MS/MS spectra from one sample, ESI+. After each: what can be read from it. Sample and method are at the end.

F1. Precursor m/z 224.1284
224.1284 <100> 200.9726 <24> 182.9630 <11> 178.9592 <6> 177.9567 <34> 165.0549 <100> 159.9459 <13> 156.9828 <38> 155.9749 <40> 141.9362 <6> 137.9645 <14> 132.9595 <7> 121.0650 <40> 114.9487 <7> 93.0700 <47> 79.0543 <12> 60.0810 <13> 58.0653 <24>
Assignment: Ion formula C12H18NO3+; adduct and structure open. Confidence 1.00. Elutes at 0.3 min. CE 30.
Peak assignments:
224.1284 = C12H18NO3+ precursor
165.0549 = C9H9O3+ (C3H9N lost)
121.0650 = C8H9O+
93.0700 = C7H9+
79.0543 = C6H7+
60.0810 = C3H10N+
58.0653 = C3H8N+

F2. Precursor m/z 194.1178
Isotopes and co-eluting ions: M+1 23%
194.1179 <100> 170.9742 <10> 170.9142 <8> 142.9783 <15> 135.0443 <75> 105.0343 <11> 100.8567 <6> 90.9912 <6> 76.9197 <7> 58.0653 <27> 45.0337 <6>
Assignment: Ion formula C11H16NO2+; adduct and structure open. Confidence 0.97. Elutes at 0.5 min. CE 30.
Peak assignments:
194.1179 = C11H16NO2+ precursor
135.0443 = C8H7O2+ (C3H9N lost)
105.0343 = C7H5O+ (C4H11NO lost)
58.0653 = C3H8N+
45.0337 = C2H5O+
Ranked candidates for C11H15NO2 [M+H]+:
1,3-Benzodioxolylbutanamine, CCC(N)Cc1ccc2c(c1)OCO2 20%
not listed 80%

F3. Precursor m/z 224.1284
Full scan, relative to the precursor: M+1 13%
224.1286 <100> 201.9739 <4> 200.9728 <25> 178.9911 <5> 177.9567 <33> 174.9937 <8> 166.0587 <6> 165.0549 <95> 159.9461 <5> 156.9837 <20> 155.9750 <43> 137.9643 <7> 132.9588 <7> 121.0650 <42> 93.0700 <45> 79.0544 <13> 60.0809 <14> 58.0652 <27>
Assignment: Ion formula C12H18NO3+; adduct and structure open. Confidence 1.00. Elutes at 0.5 min. CE 30.
Peak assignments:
224.1286 = C12H18NO3+ precursor
165.0549 = C9H9O3+ (C3H9N lost)
121.0650 = C8H9O+
93.0700 = C7H9+
79.0544 = C6H7+
60.0809 = C3H10N+
58.0652 = C3H8N+

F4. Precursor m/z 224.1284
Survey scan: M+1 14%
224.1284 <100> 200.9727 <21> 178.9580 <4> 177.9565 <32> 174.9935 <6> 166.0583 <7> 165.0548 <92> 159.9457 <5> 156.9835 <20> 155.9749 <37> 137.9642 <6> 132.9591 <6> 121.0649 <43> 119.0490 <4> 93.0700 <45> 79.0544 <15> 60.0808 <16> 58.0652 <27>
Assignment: Ion formula C12H18NO3+; adduct and structure open. Confidence 1.00. Elutes at 0.5 min. CE 30.
Peak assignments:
224.1284 = C12H18NO3+ precursor
165.0548 = C9H9O3+ (C3H9N lost)
121.0649 = C8H9O+
119.0490 = C8H7O+
93.0700 = C7H9+
79.0544 = C6H7+
60.0808 = C3H10N+
58.0652 = C3H8N+

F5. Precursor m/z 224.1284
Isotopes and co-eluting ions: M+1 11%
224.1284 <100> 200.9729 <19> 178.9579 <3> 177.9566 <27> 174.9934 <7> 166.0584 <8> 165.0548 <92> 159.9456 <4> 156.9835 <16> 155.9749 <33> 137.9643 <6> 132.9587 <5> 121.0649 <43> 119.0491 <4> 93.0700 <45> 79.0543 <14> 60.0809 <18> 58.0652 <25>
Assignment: Ion formula C12H18NO3+; adduct and structure open. Confidence 1.00. Elutes at 0.6 min. CE 30.
Peak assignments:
224.1284 = C12H18NO3+ precursor
165.0548 = C9H9O3+ (C3H9N lost)
121.0649 = C8H9O+
119.0491 = C8H7O+
93.0700 = C7H9+
79.0543 = C6H7+
60.0809 = C3H10N+
58.0652 = C3H8N+

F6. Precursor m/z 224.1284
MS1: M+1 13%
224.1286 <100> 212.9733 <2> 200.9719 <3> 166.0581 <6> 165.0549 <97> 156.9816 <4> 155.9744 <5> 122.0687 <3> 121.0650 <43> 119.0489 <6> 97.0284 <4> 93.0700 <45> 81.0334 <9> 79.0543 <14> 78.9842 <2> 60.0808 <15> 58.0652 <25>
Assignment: Ion formula C12H18NO3+; adduct and structure open. Confidence 1.00. Elutes at 0.8 min. CE 30.
Peak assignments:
224.1286 = C12H18NO3+ precursor
165.0549 = C9H9O3+ (C3H9N lost)
121.0650 = C8H9O+
119.0489 = C8H7O+
97.0284 = C5H5O2+
93.0700 = C7H9+
81.0334 = C5H5O+
79.0543 = C6H7+
60.0808 = C3H10N+
58.0652 = C3H8N+

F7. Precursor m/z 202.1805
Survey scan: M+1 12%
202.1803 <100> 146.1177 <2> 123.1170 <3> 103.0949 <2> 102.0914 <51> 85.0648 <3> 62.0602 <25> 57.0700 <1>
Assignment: Ion formula C11H24NO2+; adduct and structure open. Class: Piperidines. Confidence 1.00. Elutes at 0.9 min. CE 30.
Peak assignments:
202.1803 = C11H24NO2+ precursor
146.1177 = C7H16NO2+ (C4H8 lost)
123.1170 = C9H15+ (C2H9NO2 lost)
102.0914 = C5H12NO+
85.0648 = C5H9O+
62.0602 = C2H8NO+

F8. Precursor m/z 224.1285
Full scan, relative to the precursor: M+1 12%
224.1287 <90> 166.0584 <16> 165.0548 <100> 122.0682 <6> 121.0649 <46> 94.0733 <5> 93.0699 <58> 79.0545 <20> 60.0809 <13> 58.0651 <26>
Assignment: Ion formula C12H18NO3+; adduct and structure open. Confidence 1.00. Elutes at 0.9 min. CE 30.
Peak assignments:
224.1287 = C12H18NO3+ precursor
165.0548 = C9H9O3+ (C3H9N lost)
121.0649 = C8H9O+
93.0699 = C7H9+
79.0545 = C6H7+
60.0809 = C3H10N+
58.0651 = C3H8N+

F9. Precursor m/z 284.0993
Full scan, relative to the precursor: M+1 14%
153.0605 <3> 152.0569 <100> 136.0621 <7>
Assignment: Ion C10H14N5O5+, likely [M+H]+ of C10H13N5O5; structure open. Confidence 0.96. Elutes at 0.9 min. CE 30.
Peak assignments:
152.0569 = C5H6N5O+
136.0621 = C5H6N5+
Ranked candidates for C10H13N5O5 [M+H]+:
Guanosine, Nc1nc2c(ncn2C2OC(CO)C(O)C2O)c(=O)[nH]1 13%
Nc1c2ncn(C3OC(CO)C(O)C3O)c2nc[n+]1[O-] 5%
not listed 82%

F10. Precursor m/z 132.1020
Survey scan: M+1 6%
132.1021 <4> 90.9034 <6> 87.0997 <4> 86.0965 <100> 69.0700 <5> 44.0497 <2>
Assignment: Ion C6H14NO2+, likely [M+H]+ of C6H13NO2; structure open. Class: Carboxylic acids and derivatives. Confidence 0.98. Elutes at 0.9 min. CE 30.
Peak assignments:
132.1021 = C6H14NO2+ precursor
86.0965 = C5H12N+ (CH2O2 lost)
69.0700 = C5H9+ (CH5NO2 lost)
Ranked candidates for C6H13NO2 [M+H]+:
2-(propylamino)propanoic acid, CCCNC(C)C(=O)O 5%
Leucine, CC(C)CC(N)C(=O)O 5%
not listed 90%

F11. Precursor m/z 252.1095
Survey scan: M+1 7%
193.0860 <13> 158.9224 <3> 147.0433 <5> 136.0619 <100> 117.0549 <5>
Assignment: Tentative composition C10H14N5O3+. Confidence 0.80. Elutes at 0.9 min. CE 30.
Peak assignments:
136.0619 = C5H6N5+
117.0549 = C5H9O3+
Ranked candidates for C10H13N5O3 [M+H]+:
cordycepin, Nc1ncnc2c1ncn2C1OC(CO)CC1O 11%
5'-deoxyadenosine, CC1OC(n2cnc3c(N)ncnc32)C(O)C1O 4%
Deoxyadenosine, Nc1ncnc2c1ncn2C1CC(O)C(CO)O1 4%
not listed 81%

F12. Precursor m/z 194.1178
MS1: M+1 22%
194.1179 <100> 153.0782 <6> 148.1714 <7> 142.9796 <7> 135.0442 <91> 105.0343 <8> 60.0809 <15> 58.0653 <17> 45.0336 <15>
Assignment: Ion formula C11H16NO2+; adduct and structure open. Confidence 0.99. Elutes at 0.9 min. CE 30.
Peak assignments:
194.1179 = C11H16NO2+ precursor
135.0442 = C8H7O2+ (C3H9N lost)
105.0343 = C7H5O+ (C4H11NO lost)
60.0809 = C3H10N+
58.0653 = C3H8N+
45.0336 = C2H5O+
Ranked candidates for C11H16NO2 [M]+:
C[N+](C)(C)Cc1ccccc1C(=O)O (in silico) 13%
(4-carboxyphenyl)methyl-trimethylazanium, C[N+](C)(C)Cc1ccc(C(=O)O)cc1 4%
C[N+](C)(C)CC(=O)c1ccc(O)cc1 (in silico) 4%
not listed 79%

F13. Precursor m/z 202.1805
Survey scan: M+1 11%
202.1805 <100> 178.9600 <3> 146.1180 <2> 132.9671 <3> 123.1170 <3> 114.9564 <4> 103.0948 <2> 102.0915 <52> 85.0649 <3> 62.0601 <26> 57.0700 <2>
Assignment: Ion formula C11H24NO2+; adduct and structure open. Class: Piperidines. Confidence 1.00. Elutes at 0.9 min. CE 30.
Peak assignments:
202.1805 = C11H24NO2+ precursor
146.1180 = C7H16NO2+ (C4H8 lost)
123.1170 = C9H15+ (C2H9NO2 lost)
102.0915 = C5H12NO+
85.0649 = C5H9O+
62.0601 = C2H8NO+

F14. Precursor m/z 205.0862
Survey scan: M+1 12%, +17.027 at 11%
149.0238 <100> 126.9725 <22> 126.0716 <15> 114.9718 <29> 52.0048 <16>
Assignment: Ion formula C12H13O3+; adduct and structure open. Confidence 0.92. Elutes at 0.9 min. CE 30.
Peak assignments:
149.0238 = C8H5O3+ (C4H8 lost)

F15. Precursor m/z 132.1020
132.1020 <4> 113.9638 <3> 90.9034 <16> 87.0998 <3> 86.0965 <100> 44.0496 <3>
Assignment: Ion C6H14NO2+, likely [M+H]+ of C6H13NO2; structure open. Class: Carboxylic acids and derivatives. Confidence 0.97. Elutes at 0.9 min. CE 30.
Peak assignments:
132.1020 = C6H14NO2+ precursor
86.0965 = C5H12N+ (CH2O2 lost)
Ranked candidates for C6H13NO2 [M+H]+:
2-(propylamino)propanoic acid, CCCNC(C)C(=O)O 5%
Leucine, CC(C)CC(N)C(=O)O 5%
not listed 90%

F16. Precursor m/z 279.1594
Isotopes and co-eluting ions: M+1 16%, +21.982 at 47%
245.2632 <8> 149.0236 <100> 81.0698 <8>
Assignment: Ion formula C16H23O4+; adduct and structure open. Class: Benzene and substituted derivatives. Confidence 1.00. Elutes at 1.0 min. CE 30.
Peak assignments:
149.0236 = C8H5O3+
81.0698 = C6H9+
Ranked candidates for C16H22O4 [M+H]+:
Dibutyl phthalate, CCCCOC(=O)c1ccccc1C(=O)OCCCC 15%
Diisobutyl phthalate, CC(C)COC(=O)c1ccccc1C(=O)OCC(C)C 4%
Octyl hydrogen phthalate, CCCCCCCCOC(=O)c1ccccc1C(=O)O 4%
not listed 77%

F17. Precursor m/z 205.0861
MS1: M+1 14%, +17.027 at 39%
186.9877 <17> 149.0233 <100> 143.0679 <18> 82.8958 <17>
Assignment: Ion formula C12H13O3+; adduct and structure open. Confidence 0.92. Elutes at 1.0 min. CE 30.
Peak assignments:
149.0233 = C8H5O3+ (C4H8 lost)
Ranked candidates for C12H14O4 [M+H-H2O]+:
Monobutyl phthalate, CCCCOC(=O)c1ccccc1C(=O)O 11%
not listed 89%

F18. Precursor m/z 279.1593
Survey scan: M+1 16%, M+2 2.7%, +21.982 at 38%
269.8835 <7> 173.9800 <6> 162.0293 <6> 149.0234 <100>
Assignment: Ion formula C16H23O4+; adduct and structure open. Class: Benzene and substituted derivatives. Confidence 1.00. Elutes at 1.0 min. CE 30.
Peak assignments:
149.0234 = C8H5O3+
Ranked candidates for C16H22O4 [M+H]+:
Dibutyl phthalate, CCCCOC(=O)c1ccccc1C(=O)OCCCC 30%
Diisobutyl phthalate, CC(C)COC(=O)c1ccccc1C(=O)OCC(C)C 4%
Octyl hydrogen phthalate, CCCCCCCCOC(=O)c1ccccc1C(=O)O 4%
not listed 62%

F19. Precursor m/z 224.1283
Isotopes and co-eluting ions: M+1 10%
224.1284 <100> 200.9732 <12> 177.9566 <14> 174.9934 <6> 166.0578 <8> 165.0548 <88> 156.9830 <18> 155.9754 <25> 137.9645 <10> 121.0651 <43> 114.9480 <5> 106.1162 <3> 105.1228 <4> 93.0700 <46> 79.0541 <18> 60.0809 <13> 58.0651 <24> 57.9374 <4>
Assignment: Ion formula C12H18NO3+; adduct and structure open. Confidence 1.00. Elutes at 1.1 min. CE 30.
Peak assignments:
224.1284 = C12H18NO3+ precursor
165.0548 = C9H9O3+ (C3H9N lost)
121.0651 = C8H9O+
93.0700 = C7H9+
79.0541 = C6H7+
60.0809 = C3H10N+
58.0651 = C3H8N+

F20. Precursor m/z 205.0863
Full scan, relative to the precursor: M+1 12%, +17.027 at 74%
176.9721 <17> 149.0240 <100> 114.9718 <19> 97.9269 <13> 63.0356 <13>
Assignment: Ion formula C12H13O3+; adduct and structure open. Confidence 0.92. Elutes at 1.1 min. CE 30.
Peak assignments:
149.0240 = C8H5O3+ (C4H8 lost)

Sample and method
Acquired on: Thermo Orbitrap Exploris 120
Run details: material: sterilized milk culture; group: thermophile; treatment: thermophilic isolate inoculated, 55 C for 48 hours; method: positive ion mode; strain: isolate CR2; chromatography: Reversed phase; ACQUITY UPLC HSS T3 (150 x 2.1mm,1.8um)
Project: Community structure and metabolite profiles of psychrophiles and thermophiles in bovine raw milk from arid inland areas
